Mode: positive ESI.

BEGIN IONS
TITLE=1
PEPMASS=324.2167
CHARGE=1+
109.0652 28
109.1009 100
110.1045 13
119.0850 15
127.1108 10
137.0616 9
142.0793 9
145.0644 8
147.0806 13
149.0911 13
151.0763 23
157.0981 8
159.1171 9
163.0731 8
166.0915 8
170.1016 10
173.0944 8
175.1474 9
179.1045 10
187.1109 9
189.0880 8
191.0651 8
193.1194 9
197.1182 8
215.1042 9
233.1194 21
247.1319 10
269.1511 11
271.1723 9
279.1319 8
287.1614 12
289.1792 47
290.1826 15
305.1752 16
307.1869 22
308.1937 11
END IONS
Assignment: The ion is C18H30NO4+. Estimated probability 0.96. Retention time: 3.0 min.
Peaks:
- 289.1792 = C18H25O3+ (loss of H2O + NH3)
- 247.1319 = C15H19O3+ (loss of C3H11NO)
- 197.1182 = C11H17O3+
- 175.1474 = C13H19+
- 159.1171 = C12H15+
- 151.0763 = C9H11O2+
- 147.0806 = C10H11O+
- 145.0644 = C10H9O+
- 127.1108 = C8H15O+
- 119.0850 = C9H11+
- 109.1009 = C8H13+
- 109.0652 = C7H9O+

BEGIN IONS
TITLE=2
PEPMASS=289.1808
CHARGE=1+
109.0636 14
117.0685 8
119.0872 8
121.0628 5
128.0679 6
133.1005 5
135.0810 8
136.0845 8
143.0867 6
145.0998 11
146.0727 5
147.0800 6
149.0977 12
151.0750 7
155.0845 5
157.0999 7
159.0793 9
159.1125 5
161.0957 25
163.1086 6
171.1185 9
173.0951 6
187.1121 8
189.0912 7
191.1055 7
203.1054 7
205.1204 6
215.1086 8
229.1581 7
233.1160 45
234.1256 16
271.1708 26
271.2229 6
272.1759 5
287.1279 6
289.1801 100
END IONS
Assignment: The ion is C18H25O3+. Estimated probability 1.00. Retention time: 3.0 min.
Peaks:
- 289.1801 = C18H25O3+ precursor
- 271.1708 = C18H23O2+ (loss of H2O)
- 234.1256 = C14H18O3+•
- 233.1160 = C14H17O3+ (loss of C4H8)
- 229.1581 = C16H21O+ (loss of C2H4O2)
- 203.1054 = C13H15O2+ (loss of C5H10O)
- 191.1055 = C12H15O2+ (loss of C6H10O)
- 189.0912 = C12H13O2+
- 187.1121 = C13H15O+
- 173.0951 = C12H13O+
- 161.0957 = C11H13O+
- 159.0793 = C11H11O+
- 155.0845 = C12H11+
- 151.0750 = C9H11O2+
- 147.0800 = C10H11O+
- 146.0727 = C10H10O+•
- 135.0810 = C9H11O+
- 133.1005 = C10H13+

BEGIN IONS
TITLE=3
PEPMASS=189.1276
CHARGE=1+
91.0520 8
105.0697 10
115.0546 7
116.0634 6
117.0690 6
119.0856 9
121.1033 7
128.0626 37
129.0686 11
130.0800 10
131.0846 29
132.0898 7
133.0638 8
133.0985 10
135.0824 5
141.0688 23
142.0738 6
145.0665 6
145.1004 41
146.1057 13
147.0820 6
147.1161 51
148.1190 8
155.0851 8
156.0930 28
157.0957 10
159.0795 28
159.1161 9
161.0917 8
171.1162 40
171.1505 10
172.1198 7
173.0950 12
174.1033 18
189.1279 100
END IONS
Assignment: The ion is C13H17O+. Estimated probability 1.00. Retention time: 3.1 min.
Peaks:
- 189.1279 = C13H17O+ precursor
- 174.1033 = C12H14O+•
- 173.0950 = C12H13O+ (loss of CH4)
- 171.1162 = C13H15+ (loss of H2O)
- 159.1161 = C12H15+ (loss of CH2O)
- 159.0795 = C11H11O+ (loss of C2H6)
- 156.0930 = C12H12+•
- 155.0851 = C12H11+ (loss of CH6O)
- 147.1161 = C11H15+ (loss of C2H2O)
- 145.1004 = C11H13+ (loss of C2H4O)
- 141.0688 = C11H9+ (loss of C2H8O)
- 133.0638 = C9H9O+ (loss of C4H8)
- 131.0846 = C10H11+ (loss of C3H6O)
- 128.0626 = C10H8+•
- 119.0856 = C9H11+ (loss of C4H6O)
- 117.0690 = C9H9+ (loss of C4H8O)
- 115.0546 = C9H7+ (loss of C4H10O)
- 105.0697 = C8H9+ (loss of C5H8O)

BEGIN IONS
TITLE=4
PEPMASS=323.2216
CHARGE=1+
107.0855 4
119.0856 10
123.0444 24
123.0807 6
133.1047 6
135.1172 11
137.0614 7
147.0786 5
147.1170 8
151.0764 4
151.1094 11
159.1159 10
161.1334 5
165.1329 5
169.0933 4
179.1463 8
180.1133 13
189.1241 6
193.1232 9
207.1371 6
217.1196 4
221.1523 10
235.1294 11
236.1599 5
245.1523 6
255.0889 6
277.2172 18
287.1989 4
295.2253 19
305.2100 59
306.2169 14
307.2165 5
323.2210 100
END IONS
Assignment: Ion C19H31O4+, likely [M+H]+ of C19H30O4; structure open. Estimated probability 0.77. Retention time: 3.8 min.
Peaks:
- 323.2210 = C19H31O4+ precursor
- 306.2169 = C19H30O3+•
- 305.2100 = C19H29O3+ (loss of H2O)
- 295.2253 = C18H31O3+ (loss of CO)
- 287.1989 = C19H27O2+ (loss of 2 H2O)
- 277.2172 = C18H29O2+ (loss of CH2O2)
- 245.1523 = C16H21O2+ (loss of C3H10O2)
- 221.1523 = C14H21O2+
- 207.1371 = C13H19O2+
- 193.1232 = C12H17O2+
- 180.1133 = C11H16O2+•
- 161.1334 = C12H17+
- 159.1159 = C12H15+
- 147.1170 = C11H15+
- 135.1172 = C10H15+
- 123.0807 = C8H11O+
- 123.0444 = C7H7O2+
- 119.0856 = C9H11+
- 107.0855 = C8H11+

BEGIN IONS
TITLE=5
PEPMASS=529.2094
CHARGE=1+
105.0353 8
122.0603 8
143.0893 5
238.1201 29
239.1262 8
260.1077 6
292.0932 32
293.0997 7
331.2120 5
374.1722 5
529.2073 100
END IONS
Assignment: Asperphenamate, O=C(NC(COC(=O)C(Cc1ccccc1)NC(=O)c1ccccc1)Cc1ccccc1)c1ccccc1; C32H30N2O4, [M+Na]+. No standard was run. Likely class: Carboxylic acids and derivatives. Estimated probability 0.96. Retention time: 5.2 min.
Structure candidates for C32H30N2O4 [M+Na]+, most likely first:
- Asperphenamate, O=C(NC(COC(=O)C(Cc1ccccc1)NC(=O)c1ccccc1)Cc1ccccc1)c1ccccc1, p=0.96
- other, p=0.04
Peaks:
- 529.2073 = C32H30N2NaO4+ precursor
- 374.1722 = C22H25NNaO3+
- 292.0932 = C16H15NNaO3+
- 260.1077 = C18H14NO+
- 238.1201 = C14H17NNaO+
- 122.0603 = C7H8NO+ (*NC(=O)c1ccccc1)

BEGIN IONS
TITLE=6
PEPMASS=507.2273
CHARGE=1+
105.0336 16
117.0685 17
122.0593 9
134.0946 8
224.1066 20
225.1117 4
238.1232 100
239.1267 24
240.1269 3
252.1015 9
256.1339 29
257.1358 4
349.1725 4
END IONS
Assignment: [M+H]+ of Asperphenamate (C32H30N2O4); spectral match. O=C(NC(COC(=O)C(Cc1ccccc1)NC(=O)c1ccccc1)Cc1ccccc1)c1ccccc1. Class: Carboxylic acids and derivatives. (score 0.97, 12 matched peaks). Retention time: 5.2 min.
Peaks:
- 256.1339 = C16H18NO2+
- 252.1015 = C16H14NO2+
- 238.1232 = C16H16NO+ (*CC(Cc1ccccc1)NC(=O)c1ccccc1)
- 224.1066 = C15H14NO+ (*C(Cc1ccccc1)NC(=O)c1ccccc1)
- 122.0593 = C7H8NO+ (*NC(=O)c1ccccc1)
- 105.0336 = C7H5O+ benzoyl

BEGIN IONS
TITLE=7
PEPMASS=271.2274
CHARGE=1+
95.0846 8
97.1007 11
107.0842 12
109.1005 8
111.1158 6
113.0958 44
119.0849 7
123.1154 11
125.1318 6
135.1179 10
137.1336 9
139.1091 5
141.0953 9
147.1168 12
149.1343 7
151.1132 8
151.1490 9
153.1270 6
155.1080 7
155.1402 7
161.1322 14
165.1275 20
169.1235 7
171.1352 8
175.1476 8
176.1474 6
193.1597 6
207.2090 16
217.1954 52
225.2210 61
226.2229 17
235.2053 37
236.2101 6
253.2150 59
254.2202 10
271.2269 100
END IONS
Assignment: Ion C16H31O3+, likely [M+H]+ of C16H30O3; structure open. Estimated probability 0.90. Retention time: 5.6 min.
Structure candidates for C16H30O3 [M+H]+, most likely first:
- 10-keto palmitic acid, CCCCCCC(=O)CCCCCCCCC(=O)O, p=0.26
- other, p=0.74
Peaks:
- 271.2269 = C16H31O3+ precursor
- 253.2150 = C16H29O2+ (loss of H2O)
- 235.2053 = C16H27O+ (loss of 2 H2O)
- 225.2210 = C15H29O+ (loss of CH2O2)
- 217.1954 = C16H25+ (loss of 3 H2O)
- 193.1597 = C13H21O+ (loss of C3H10O2)
- 175.1476 = C13H19+ (loss of C3H12O3)
- 153.1270 = C10H17O+
- 151.1490 = C11H19+
- 147.1168 = C11H15+
- 125.1318 = C9H17+
- 119.0849 = C9H11+
- 113.0958 = C7H13O+
- 111.1158 = C8H15+
- 109.1005 = C8H13+
- 97.1007 = C7H13+
- 95.0846 = C7H11+

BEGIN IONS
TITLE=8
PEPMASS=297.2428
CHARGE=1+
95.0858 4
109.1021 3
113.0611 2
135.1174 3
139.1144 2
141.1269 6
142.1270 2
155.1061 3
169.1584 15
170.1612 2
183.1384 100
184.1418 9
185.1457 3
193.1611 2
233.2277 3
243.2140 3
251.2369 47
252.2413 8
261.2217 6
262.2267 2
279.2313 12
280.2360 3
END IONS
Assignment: The ion is C18H33O3+. Estimated probability 0.99. Retention time: 6.4 min.
Peaks:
- 279.2313 = C18H31O2+ (loss of H2O)
- 261.2217 = C18H29O+ (loss of 2 H2O)
- 251.2369 = C17H31O+ (loss of CH2O2)
- 183.1384 = C11H19O2+
- 169.1584 = C11H21O+
- 141.1269 = C9H17O+
- 95.0858 = C7H11+

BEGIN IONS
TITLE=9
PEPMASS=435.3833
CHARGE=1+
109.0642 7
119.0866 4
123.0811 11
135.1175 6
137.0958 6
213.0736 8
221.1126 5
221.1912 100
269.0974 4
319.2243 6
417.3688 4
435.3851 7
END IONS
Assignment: Ion formula probably C28H51O3+. Estimated probability 0.55. Retention time: 6.6 min.
Peaks:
- 435.3851 = C28H51O3+ precursor
- 221.1912 = C15H25O+
- 137.0958 = C9H13O+
- 135.1175 = C10H15+
- 123.0811 = C8H11O+
- 109.0642 = C7H9O+

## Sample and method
Source: Cyanobacteria
Acquired on: maXis
Study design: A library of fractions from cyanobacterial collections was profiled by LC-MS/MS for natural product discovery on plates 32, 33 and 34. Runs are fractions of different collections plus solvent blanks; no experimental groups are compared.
Study: Cyanobacteria Plate 32 33 34
Tags: cyanobacterial extracts
MassIVE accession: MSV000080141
